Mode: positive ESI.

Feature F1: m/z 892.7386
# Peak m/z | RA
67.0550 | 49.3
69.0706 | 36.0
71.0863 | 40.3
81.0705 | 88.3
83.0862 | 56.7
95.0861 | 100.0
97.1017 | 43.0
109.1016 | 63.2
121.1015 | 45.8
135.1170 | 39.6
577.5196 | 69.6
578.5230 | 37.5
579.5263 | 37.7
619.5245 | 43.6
The ion is C57H98NO6+. Likely class: Glycerolipids. Eluted at 1039 s. Collision energy 27.5.
Fragment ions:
- 67.0550 = C5H7+
- 69.0706 = C5H9+
- 71.0863 = C5H11+
- 81.0705 = C6H9+
- 83.0862 = C6H11+
- 95.0861 = C7H11+
- 97.1017 = C7H13+
- 109.1016 = C8H13+
- 577.5196 = C37H69O4+

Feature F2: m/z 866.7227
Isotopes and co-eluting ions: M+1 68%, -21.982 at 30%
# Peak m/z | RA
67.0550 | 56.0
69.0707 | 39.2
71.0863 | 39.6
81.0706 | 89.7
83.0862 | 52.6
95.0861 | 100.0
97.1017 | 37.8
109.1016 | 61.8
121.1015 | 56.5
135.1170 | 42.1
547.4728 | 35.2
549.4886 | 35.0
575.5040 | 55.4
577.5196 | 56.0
The ion is C55H96NO6+. Likely class: Glycerolipids. Eluted at 1042 s. Collision energy 27.5.
Fragment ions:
- 67.0550 = C5H7+
- 69.0707 = C5H9+
- 71.0863 = C5H11+
- 81.0706 = C6H9+
- 83.0862 = C6H11+
- 95.0861 = C7H11+
- 97.1017 = C7H13+
- 109.1016 = C8H13+
- 547.4728 = C35H63O4+
- 549.4886 = C35H65O4+
- 575.5040 = C37H67O4+
- 577.5196 = C37H69O4+

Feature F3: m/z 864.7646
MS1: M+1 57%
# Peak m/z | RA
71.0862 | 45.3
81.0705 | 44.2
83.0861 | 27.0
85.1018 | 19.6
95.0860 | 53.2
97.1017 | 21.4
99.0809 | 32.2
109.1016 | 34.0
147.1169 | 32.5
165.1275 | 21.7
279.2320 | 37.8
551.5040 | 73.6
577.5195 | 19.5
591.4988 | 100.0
The ion is C53H102NO7+. Eluted at 1044 s. Collision energy 27.5.
Fragment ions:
- 71.0862 = C5H11+
- 81.0705 = C6H9+
- 83.0861 = C6H11+
- 85.1018 = C6H13+
- 95.0860 = C7H11+
- 97.1017 = C7H13+
- 99.0809 = C6H11O+
- 109.1016 = C8H13+
- 147.1169 = C11H15+
- 165.1275 = C11H17O+
- 551.5040 = C35H67O4+
- 591.4988 = C37H67O5+

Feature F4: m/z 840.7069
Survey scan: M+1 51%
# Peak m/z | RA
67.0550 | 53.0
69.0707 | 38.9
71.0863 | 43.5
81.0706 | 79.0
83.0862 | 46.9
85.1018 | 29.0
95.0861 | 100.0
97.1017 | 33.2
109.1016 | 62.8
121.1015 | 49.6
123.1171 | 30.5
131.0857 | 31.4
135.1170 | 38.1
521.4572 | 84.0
Ion C53H94NO6+, likely [M+NH4]+ of C53H90O6; structure open. Likely class: Glycerolipids. Eluted at 1044 s. Collision energy 27.5.
Fragment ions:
- 67.0550 = C5H7+
- 69.0707 = C5H9+
- 71.0863 = C5H11+
- 81.0706 = C6H9+
- 83.0862 = C6H11+
- 85.1018 = C6H13+
- 95.0861 = C7H11+
- 97.1017 = C7H13+
- 109.1016 = C8H13+
- 131.0857 = C10H11+
- 521.4572 = C33H61O4+

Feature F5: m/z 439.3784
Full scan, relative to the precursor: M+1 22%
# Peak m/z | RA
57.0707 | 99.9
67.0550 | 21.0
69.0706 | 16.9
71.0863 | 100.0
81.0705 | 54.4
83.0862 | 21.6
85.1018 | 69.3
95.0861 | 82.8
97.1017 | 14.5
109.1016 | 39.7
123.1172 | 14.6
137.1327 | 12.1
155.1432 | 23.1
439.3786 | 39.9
The ion is C27H51O4+. Likely class: Glycerolipids. Eluted at 1046 s. Collision energy 27.5.
Fragment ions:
- 57.0707 = C4H9+
- 67.0550 = C5H7+
- 69.0706 = C5H9+
- 71.0863 = C5H11+
- 81.0705 = C6H9+
- 83.0862 = C6H11+
- 85.1018 = C6H13+
- 95.0861 = C7H11+
- 97.1017 = C7H13+
- 109.1016 = C8H13+
- 137.1327 = C10H17+
- 155.1432 = C10H19O+
- 439.3786 = C27H51O4+ (precursor)

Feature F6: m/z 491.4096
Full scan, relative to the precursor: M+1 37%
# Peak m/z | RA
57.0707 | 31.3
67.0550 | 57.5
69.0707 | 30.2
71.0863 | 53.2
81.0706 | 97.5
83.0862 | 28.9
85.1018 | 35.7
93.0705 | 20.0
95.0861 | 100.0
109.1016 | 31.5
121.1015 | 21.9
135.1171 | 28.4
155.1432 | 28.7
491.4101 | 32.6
The ion is C31H55O4+. Eluted at 1051 s. Collision energy 27.5.
Fragment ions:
- 57.0707 = C4H9+
- 67.0550 = C5H7+
- 69.0707 = C5H9+
- 71.0863 = C5H11+
- 81.0706 = C6H9+
- 83.0862 = C6H11+
- 85.1018 = C6H13+
- 93.0705 = C7H9+
- 95.0861 = C7H11+
- 109.1016 = C8H13+
- 155.1432 = C10H19O+
- 491.4101 = C31H55O4+ (precursor)

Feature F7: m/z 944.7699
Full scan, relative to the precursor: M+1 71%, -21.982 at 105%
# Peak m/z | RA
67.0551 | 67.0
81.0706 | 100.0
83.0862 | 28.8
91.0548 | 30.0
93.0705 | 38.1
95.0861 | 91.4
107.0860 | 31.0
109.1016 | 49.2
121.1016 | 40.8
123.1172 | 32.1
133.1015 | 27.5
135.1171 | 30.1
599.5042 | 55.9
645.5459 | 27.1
Ion C61H102NO6+, likely [M+NH4]+ of C61H98O6; structure open. Eluted at 1072 s. Collision energy 27.5.
Fragment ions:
- 67.0551 = C5H7+
- 81.0706 = C6H9+
- 83.0862 = C6H11+
- 91.0548 = C7H7+
- 93.0705 = C7H9+
- 95.0861 = C7H11+
- 107.0860 = C8H11+
- 109.1016 = C8H13+
- 133.1015 = C10H13+
- 599.5042 = C39H67O4+
- 645.5459 = C41H73O5+

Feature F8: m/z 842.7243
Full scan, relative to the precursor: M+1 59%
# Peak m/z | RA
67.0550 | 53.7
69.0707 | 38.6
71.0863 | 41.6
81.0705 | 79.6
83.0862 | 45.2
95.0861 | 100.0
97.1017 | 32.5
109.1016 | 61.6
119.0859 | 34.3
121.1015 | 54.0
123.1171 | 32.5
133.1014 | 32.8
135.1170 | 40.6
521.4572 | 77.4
Tentative composition C53H96NO6+. Eluted at 1086 s. Collision energy 27.5.
Fragment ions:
- 67.0550 = C5H7+
- 69.0707 = C5H9+
- 71.0863 = C5H11+
- 81.0705 = C6H9+
- 83.0862 = C6H11+
- 95.0861 = C7H11+
- 97.1017 = C7H13+
- 109.1016 = C8H13+
- 119.0859 = C9H11+
- 133.1014 = C10H13+
- 521.4572 = C33H61O4+

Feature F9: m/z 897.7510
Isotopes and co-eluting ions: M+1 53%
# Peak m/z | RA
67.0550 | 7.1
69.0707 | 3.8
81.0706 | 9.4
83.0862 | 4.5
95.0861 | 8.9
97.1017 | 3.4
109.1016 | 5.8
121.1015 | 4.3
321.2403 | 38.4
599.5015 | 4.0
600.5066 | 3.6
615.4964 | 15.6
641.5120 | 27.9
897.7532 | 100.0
Tentative composition C55H102NaO7+. Eluted at 1092 s. Collision energy 27.5.
Fragment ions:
- 67.0550 = C5H7+
- 69.0707 = C5H9+
- 81.0706 = C6H9+
- 83.0862 = C6H11+
- 95.0861 = C7H11+
- 97.1017 = C7H13+
- 109.1016 = C8H13+
- 321.2403 = C18H34NaO3+
- 897.7532 = C55H102NaO7+ (precursor)

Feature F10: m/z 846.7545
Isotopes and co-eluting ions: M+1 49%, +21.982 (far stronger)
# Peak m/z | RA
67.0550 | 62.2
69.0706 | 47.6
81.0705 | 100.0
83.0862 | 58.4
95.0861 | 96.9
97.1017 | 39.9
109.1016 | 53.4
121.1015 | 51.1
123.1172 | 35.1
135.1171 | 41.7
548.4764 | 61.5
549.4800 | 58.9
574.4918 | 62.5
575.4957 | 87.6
Tentative composition C53H100NO6+. Eluted at 1095 s. Collision energy 27.5.
Fragment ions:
- 67.0550 = C5H7+
- 69.0706 = C5H9+
- 81.0705 = C6H9+
- 83.0862 = C6H11+
- 95.0861 = C7H11+
- 97.1017 = C7H13+
- 109.1016 = C8H13+

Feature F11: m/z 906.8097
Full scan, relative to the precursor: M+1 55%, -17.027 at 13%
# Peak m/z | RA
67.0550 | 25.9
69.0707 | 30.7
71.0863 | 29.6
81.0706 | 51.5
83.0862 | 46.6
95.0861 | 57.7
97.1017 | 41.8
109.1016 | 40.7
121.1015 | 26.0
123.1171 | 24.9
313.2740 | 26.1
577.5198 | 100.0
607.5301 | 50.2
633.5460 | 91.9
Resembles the [M+NH4]+ spectrum of TG 51:1 (m/z 864.8015); the precursor differs by +C2H2O. (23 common, 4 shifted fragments) So [M+NH4]+ of C56H104O7. Treat the relationship as a lead only. Eluted at 1108 s. Collision energy 27.5.
Fragment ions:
- 67.0550 = C5H7+
- 69.0707 = C5H9+
- 71.0863 = C5H11+
- 81.0706 = C6H9+
- 83.0862 = C6H11+
- 95.0861 = C7H11+
- 97.1017 = C7H13+
- 109.1016 = C8H13+
- 577.5198 = C37H69O4+
- 633.5460 = C40H73O5+

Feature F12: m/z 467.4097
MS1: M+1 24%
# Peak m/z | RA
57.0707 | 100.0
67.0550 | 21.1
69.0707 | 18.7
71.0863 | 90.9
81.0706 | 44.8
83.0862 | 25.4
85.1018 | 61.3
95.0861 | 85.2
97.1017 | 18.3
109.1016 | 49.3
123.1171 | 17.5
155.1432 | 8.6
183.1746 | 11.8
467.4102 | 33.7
The ion is C29H55O4+. Likely class: Glycerolipids. Eluted at 1113 s. Collision energy 27.5.
Fragment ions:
- 57.0707 = C4H9+
- 67.0550 = C5H7+
- 69.0707 = C5H9+
- 71.0863 = C5H11+
- 81.0706 = C6H9+
- 83.0862 = C6H11+
- 85.1018 = C6H13+
- 95.0861 = C7H11+
- 97.1017 = C7H13+
- 109.1016 = C8H13+
- 155.1432 = C10H19O+
- 183.1746 = C12H23O+
- 467.4102 = C29H55O4+ (precursor)

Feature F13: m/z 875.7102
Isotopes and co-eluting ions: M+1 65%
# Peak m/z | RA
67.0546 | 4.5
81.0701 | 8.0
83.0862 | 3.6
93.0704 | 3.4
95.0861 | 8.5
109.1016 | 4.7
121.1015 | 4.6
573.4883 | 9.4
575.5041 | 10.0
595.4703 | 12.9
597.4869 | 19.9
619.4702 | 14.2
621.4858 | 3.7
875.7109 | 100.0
Ion C55H96NaO6+, likely [M+Na]+ of C55H96O6; structure open. Likely class: Glycerolipids. Eluted at 1131 s. Collision energy 27.5.
Fragment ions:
- 67.0546 = C5H7+
- 81.0701 = C6H9+
- 83.0862 = C6H11+
- 93.0704 = C7H9+
- 95.0861 = C7H11+
- 109.1016 = C8H13+
- 595.4703 = C37H64NaO4+
- 597.4869 = C37H66NaO4+
- 875.7109 = C55H96NaO6+ (precursor)

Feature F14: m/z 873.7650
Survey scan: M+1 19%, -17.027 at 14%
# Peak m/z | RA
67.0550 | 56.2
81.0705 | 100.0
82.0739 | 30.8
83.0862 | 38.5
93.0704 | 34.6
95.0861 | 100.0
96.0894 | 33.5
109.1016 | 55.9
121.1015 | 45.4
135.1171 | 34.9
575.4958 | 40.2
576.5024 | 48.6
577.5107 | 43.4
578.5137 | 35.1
The ion is C54H101N2O6+. This ion alone may not settle the call. Eluted at 1131 s. Collision energy 27.5.
Fragment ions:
- 67.0550 = C5H7+
- 81.0705 = C6H9+
- 83.0862 = C6H11+
- 93.0704 = C7H9+
- 95.0861 = C7H11+
- 109.1016 = C8H13+
- 576.5024 = C36H66NO4+
- 577.5107 = C36H67NO4+•

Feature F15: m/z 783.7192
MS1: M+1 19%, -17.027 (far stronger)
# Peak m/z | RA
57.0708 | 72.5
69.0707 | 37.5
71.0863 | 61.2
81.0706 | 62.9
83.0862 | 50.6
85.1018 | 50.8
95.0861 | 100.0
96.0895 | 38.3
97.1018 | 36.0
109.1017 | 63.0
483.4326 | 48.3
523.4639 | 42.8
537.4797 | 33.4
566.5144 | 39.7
The ion is C47H95N2O6+. This ion alone may not settle the call. Eluted at 1137 s. Collision energy 27.5.
Fragment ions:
- 57.0708 = C4H9+
- 69.0707 = C5H9+
- 71.0863 = C5H11+
- 81.0706 = C6H9+
- 83.0862 = C6H11+
- 85.1018 = C6H13+
- 95.0861 = C7H11+
- 97.1018 = C7H13+
- 109.1017 = C8H13+

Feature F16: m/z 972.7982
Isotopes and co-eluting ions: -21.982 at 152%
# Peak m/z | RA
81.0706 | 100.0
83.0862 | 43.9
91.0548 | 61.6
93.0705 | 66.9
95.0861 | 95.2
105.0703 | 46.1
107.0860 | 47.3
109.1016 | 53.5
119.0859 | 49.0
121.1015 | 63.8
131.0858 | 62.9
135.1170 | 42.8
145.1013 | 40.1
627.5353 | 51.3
Tentative composition C63H106NO6+. Eluted at 1140 s. Collision energy 27.5.
Fragment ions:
- 81.0706 = C6H9+
- 83.0862 = C6H11+
- 91.0548 = C7H7+
- 93.0705 = C7H9+
- 95.0861 = C7H11+
- 105.0703 = C8H9+
- 107.0860 = C8H11+
- 109.1016 = C8H13+
- 119.0859 = C9H11+
- 131.0858 = C10H11+
- 145.1013 = C11H13+
- 627.5353 = C41H71O4+

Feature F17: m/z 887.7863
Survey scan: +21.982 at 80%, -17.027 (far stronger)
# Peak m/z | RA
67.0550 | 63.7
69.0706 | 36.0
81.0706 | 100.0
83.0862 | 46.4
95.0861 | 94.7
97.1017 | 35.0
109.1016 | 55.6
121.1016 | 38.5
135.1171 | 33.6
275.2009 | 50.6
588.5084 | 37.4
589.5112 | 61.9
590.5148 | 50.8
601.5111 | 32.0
The ion is C55H103N2O6+. This ion alone may not settle the call. Eluted at 1145 s. Collision energy 27.5.
Fragment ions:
- 67.0550 = C5H7+
- 69.0706 = C5H9+
- 81.0706 = C6H9+
- 83.0862 = C6H11+
- 95.0861 = C7H11+
- 97.1017 = C7H13+
- 109.1016 = C8H13+
- 275.2009 = C18H27O2+
- 589.5112 = C37H67NO4+•
- 601.5111 = C38H67NO4+•

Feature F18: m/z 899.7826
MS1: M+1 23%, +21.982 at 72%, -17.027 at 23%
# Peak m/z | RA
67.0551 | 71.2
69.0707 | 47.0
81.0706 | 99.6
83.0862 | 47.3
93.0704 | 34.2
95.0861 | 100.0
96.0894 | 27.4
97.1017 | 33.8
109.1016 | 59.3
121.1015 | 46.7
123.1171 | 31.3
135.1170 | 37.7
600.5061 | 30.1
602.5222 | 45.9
The ion is C56H103N2O6+. This ion alone may not settle the call. Eluted at 1149 s. Collision energy 27.5.
Fragment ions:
- 67.0551 = C5H7+
- 69.0707 = C5H9+
- 81.0706 = C6H9+
- 83.0862 = C6H11+
- 93.0704 = C7H9+
- 95.0861 = C7H11+
- 97.1017 = C7H13+
- 109.1016 = C8H13+

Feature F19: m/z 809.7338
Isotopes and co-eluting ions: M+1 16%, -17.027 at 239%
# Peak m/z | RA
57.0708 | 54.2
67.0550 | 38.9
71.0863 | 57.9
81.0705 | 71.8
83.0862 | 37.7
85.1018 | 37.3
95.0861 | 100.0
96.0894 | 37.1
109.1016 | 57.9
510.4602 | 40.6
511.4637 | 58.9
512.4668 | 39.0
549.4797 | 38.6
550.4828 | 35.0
The ion is C49H97N2O6+. This ion alone may not settle the call. Eluted at 1149 s. Collision energy 27.5.
Fragment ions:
- 57.0708 = C4H9+
- 67.0550 = C5H7+
- 71.0863 = C5H11+
- 81.0705 = C6H9+
- 83.0862 = C6H11+
- 85.1018 = C6H13+
- 95.0861 = C7H11+
- 109.1016 = C8H13+
- 549.4797 = C34H63NO4+•

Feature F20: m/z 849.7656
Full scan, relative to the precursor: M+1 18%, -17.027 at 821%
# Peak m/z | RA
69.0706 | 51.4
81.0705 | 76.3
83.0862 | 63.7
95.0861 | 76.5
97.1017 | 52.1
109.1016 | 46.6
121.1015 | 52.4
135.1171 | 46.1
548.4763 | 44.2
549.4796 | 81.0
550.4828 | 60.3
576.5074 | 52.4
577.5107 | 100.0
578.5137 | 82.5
The ion is C52H101N2O6+. This ion alone may not settle the call. Eluted at 1155 s. Collision energy 27.5.
Fragment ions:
- 69.0706 = C5H9+
- 81.0705 = C6H9+
- 83.0862 = C6H11+
- 95.0861 = C7H11+
- 97.1017 = C7H13+
- 109.1016 = C8H13+
- 549.4796 = C34H63NO4+•
- 577.5107 = C36H67NO4+•

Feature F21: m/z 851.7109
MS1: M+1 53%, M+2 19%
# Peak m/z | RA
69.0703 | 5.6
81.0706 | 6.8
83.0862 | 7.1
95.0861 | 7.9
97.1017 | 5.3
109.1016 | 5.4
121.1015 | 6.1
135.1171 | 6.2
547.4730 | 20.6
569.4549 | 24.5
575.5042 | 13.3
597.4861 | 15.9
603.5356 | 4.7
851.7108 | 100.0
Ion C53H96NaO6+, likely [M+Na]+ of C53H96O6; structure open. Likely class: Glycerolipids. Eluted at 1162 s. Collision energy 27.5.
Fragment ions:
- 69.0703 = C5H9+
- 81.0706 = C6H9+
- 83.0862 = C6H11+
- 95.0861 = C7H11+
- 97.1017 = C7H13+
- 109.1016 = C8H13+
- 569.4549 = C35H62NaO4+
- 597.4861 = C37H66NaO4+
- 851.7108 = C53H96NaO6+ (precursor)

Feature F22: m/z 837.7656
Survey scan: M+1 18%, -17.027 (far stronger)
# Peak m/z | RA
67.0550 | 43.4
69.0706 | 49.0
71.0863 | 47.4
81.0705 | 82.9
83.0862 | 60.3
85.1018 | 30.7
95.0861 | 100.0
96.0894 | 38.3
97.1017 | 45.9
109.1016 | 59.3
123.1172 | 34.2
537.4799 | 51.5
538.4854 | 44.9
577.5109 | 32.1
The ion is C51H101N2O6+. This ion alone may not settle the call. Eluted at 1196 s. Collision energy 27.5.
Fragment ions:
- 67.0550 = C5H7+
- 69.0706 = C5H9+
- 71.0863 = C5H11+
- 81.0705 = C6H9+
- 83.0862 = C6H11+
- 85.1018 = C6H13+
- 95.0861 = C7H11+
- 97.1017 = C7H13+
- 109.1016 = C8H13+
- 538.4854 = C33H64NO4+
- 577.5109 = C36H67NO4+•

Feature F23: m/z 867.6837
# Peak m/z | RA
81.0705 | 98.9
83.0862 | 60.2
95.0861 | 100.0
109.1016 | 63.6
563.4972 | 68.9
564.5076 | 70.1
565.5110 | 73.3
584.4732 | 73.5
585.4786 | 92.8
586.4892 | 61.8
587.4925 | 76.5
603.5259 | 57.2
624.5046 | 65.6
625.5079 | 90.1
Tentative composition C53H96KO6+. Eluted at 1205 s. Collision energy 27.5.
Fragment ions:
- 81.0705 = C6H9+
- 83.0862 = C6H11+
- 95.0861 = C7H11+
- 109.1016 = C8H13+
- 563.4972 = C38H68K+
- 564.5076 = C38H69K+•
- 586.4892 = C40H67K+•

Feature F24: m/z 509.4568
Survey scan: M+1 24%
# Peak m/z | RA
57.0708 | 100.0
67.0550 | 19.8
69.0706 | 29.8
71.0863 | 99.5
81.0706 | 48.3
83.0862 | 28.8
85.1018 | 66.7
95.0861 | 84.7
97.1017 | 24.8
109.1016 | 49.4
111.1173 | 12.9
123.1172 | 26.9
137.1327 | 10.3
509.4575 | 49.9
Tentative composition C32H61O4+. Eluted at 1210 s. Collision energy 27.5.
Fragment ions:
- 57.0708 = C4H9+
- 67.0550 = C5H7+
- 69.0706 = C5H9+
- 71.0863 = C5H11+
- 81.0706 = C6H9+
- 83.0862 = C6H11+
- 85.1018 = C6H13+
- 95.0861 = C7H11+
- 97.1017 = C7H13+
- 109.1016 = C8H13+
- 111.1173 = C8H15+
- 137.1327 = C10H17+
- 509.4575 = C32H61O4+ (precursor)

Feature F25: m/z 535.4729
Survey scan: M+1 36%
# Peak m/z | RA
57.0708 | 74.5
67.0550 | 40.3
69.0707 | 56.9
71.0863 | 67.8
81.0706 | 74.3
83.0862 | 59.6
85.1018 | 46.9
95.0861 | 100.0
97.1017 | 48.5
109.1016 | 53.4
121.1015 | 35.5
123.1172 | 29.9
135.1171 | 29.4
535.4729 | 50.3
The ion is C34H63O4+. Likely class: Glycerolipids. Eluted at 1210 s. Collision energy 27.5.
Fragment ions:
- 57.0708 = C4H9+
- 67.0550 = C5H7+
- 69.0707 = C5H9+
- 71.0863 = C5H11+
- 81.0706 = C6H9+
- 83.0862 = C6H11+
- 85.1018 = C6H13+
- 95.0861 = C7H11+
- 97.1017 = C7H13+
- 109.1016 = C8H13+
- 535.4729 = C34H63O4+ (precursor)

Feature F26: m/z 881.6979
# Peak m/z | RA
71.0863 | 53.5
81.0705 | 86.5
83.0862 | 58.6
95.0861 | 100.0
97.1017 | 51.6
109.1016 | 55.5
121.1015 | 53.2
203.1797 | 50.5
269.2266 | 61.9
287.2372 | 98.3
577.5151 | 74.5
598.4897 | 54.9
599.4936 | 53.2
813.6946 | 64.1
Tentative composition C54H98KO6+. Eluted at 1215 s. Collision energy 27.5.
Fragment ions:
- 71.0863 = C5H11+
- 81.0705 = C6H9+
- 83.0862 = C6H11+
- 95.0861 = C7H11+
- 97.1017 = C7H13+
- 109.1016 = C8H13+
- 203.1797 = C15H23+
- 577.5151 = C39H70K+

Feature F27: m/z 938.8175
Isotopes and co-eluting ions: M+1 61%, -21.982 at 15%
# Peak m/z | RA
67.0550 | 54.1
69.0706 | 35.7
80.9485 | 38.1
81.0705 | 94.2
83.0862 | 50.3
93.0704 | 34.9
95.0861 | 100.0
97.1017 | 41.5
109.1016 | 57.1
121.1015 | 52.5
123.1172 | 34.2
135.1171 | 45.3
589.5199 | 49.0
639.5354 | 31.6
The ion is C60H108NO6+. Eluted at 1220 s. Collision energy 27.5.
Fragment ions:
- 67.0550 = C5H7+
- 69.0706 = C5H9+
- 81.0705 = C6H9+
- 83.0862 = C6H11+
- 93.0704 = C7H9+
- 95.0861 = C7H11+
- 97.1017 = C7H13+
- 109.1016 = C8H13+
- 589.5199 = C38H69O4+
- 639.5354 = C42H71O4+

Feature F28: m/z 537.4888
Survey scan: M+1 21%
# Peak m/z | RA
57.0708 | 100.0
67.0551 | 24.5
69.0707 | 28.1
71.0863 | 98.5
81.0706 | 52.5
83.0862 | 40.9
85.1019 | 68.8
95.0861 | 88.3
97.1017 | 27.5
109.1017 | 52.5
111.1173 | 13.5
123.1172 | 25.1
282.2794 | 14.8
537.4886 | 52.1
The ion is C34H65O4+. Likely class: Glycerolipids. Eluted at 1221 s. Collision energy 27.5.
Fragment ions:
- 57.0708 = C4H9+
- 67.0551 = C5H7+
- 69.0707 = C5H9+
- 71.0863 = C5H11+
- 81.0706 = C6H9+
- 83.0862 = C6H11+
- 85.1019 = C6H13+
- 95.0861 = C7H11+
- 97.1017 = C7H13+
- 109.1017 = C8H13+
- 111.1173 = C8H15+
- 537.4886 = C34H65O4+ (precursor)

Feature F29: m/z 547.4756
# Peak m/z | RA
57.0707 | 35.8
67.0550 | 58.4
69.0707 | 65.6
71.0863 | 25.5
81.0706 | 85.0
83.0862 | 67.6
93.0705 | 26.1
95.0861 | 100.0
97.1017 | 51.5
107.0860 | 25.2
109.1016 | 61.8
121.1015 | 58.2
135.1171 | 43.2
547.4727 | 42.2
Ion C35H63O4+, likely [M+H-H2O]+ of C35H64O5; structure open. Likely class: Glycerolipids. Eluted at 1242 s. Collision energy 27.5.
Fragment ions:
- 57.0707 = C4H9+
- 67.0550 = C5H7+
- 69.0707 = C5H9+
- 71.0863 = C5H11+
- 81.0706 = C6H9+
- 83.0862 = C6H11+
- 93.0705 = C7H9+
- 95.0861 = C7H11+
- 97.1017 = C7H13+
- 107.0860 = C8H11+
- 109.1016 = C8H13+
- 547.4727 = C35H63O4+ (precursor)

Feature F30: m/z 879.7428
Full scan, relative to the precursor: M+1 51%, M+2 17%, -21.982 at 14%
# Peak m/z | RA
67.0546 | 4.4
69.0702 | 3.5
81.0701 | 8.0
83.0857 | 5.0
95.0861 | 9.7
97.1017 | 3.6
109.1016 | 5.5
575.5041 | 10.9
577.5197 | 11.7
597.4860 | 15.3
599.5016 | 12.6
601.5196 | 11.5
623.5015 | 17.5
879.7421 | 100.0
Ion C55H100NaO6+, likely [M+Na]+ of C55H100O6; structure open. Likely class: Glycerolipids. Eluted at 1246 s. Collision energy 27.5.
Fragment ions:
- 67.0546 = C5H7+
- 69.0702 = C5H9+
- 81.0701 = C6H9+
- 83.0857 = C6H11+
- 95.0861 = C7H11+
- 97.1017 = C7H13+
- 109.1016 = C8H13+
- 597.4860 = C37H66NaO4+
- 599.5016 = C37H68NaO4+
- 623.5015 = C39H68NaO4+
- 879.7421 = C55H100NaO6+ (precursor)

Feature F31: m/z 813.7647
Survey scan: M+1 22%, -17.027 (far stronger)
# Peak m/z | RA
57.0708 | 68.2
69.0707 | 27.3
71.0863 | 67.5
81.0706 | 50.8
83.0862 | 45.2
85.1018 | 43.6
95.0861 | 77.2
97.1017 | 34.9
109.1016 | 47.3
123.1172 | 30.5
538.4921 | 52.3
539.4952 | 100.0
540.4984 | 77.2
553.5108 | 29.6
The ion is C49H101N2O6+. This ion alone may not settle the call. Eluted at 1270 s. Collision energy 27.5.
Fragment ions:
- 57.0708 = C4H9+
- 69.0707 = C5H9+
- 71.0863 = C5H11+
- 81.0706 = C6H9+
- 83.0862 = C6H11+
- 85.1018 = C6H13+
- 95.0861 = C7H11+
- 97.1017 = C7H13+
- 109.1016 = C8H13+

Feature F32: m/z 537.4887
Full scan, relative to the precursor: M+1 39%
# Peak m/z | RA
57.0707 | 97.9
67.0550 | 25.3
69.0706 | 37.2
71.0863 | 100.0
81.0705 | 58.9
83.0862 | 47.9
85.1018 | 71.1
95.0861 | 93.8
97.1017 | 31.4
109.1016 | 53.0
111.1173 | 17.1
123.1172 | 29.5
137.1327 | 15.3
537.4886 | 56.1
The ion is C34H65O4+. Likely class: Glycerolipids. Eluted at 1270 s. Collision energy 27.5.
Fragment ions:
- 57.0707 = C4H9+
- 67.0550 = C5H7+
- 69.0706 = C5H9+
- 71.0863 = C5H11+
- 81.0705 = C6H9+
- 83.0862 = C6H11+
- 85.1018 = C6H13+
- 95.0861 = C7H11+
- 97.1017 = C7H13+
- 109.1016 = C8H13+
- 111.1173 = C8H15+
- 137.1327 = C10H17+
- 537.4886 = C34H65O4+ (precursor)

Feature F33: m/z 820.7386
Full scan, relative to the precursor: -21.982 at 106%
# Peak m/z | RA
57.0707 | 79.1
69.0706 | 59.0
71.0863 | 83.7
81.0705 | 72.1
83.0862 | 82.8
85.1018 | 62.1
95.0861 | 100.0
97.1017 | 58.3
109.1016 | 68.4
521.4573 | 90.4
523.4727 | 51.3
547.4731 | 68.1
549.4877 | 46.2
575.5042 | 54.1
Ion C51H98NO6+, likely [M+NH4]+ of C51H94O6; structure open. Likely class: Glycerolipids. Eluted at 1283 s. Collision energy 27.5.
Fragment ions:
- 57.0707 = C4H9+
- 69.0706 = C5H9+
- 71.0863 = C5H11+
- 81.0705 = C6H9+
- 83.0862 = C6H11+
- 85.1018 = C6H13+
- 95.0861 = C7H11+
- 97.1017 = C7H13+
- 109.1016 = C8H13+
- 521.4573 = C33H61O4+
- 523.4727 = C33H63O4+
- 547.4731 = C35H63O4+
- 575.5042 = C37H67O4+

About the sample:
Sample origin: Homo sapiens
Mass spectrometer: Thermo Q Exactive Orbitrap
Clinical group: healthy
Material: adipose tissue
Extract: hexane phase (neutral lipids)
Sample: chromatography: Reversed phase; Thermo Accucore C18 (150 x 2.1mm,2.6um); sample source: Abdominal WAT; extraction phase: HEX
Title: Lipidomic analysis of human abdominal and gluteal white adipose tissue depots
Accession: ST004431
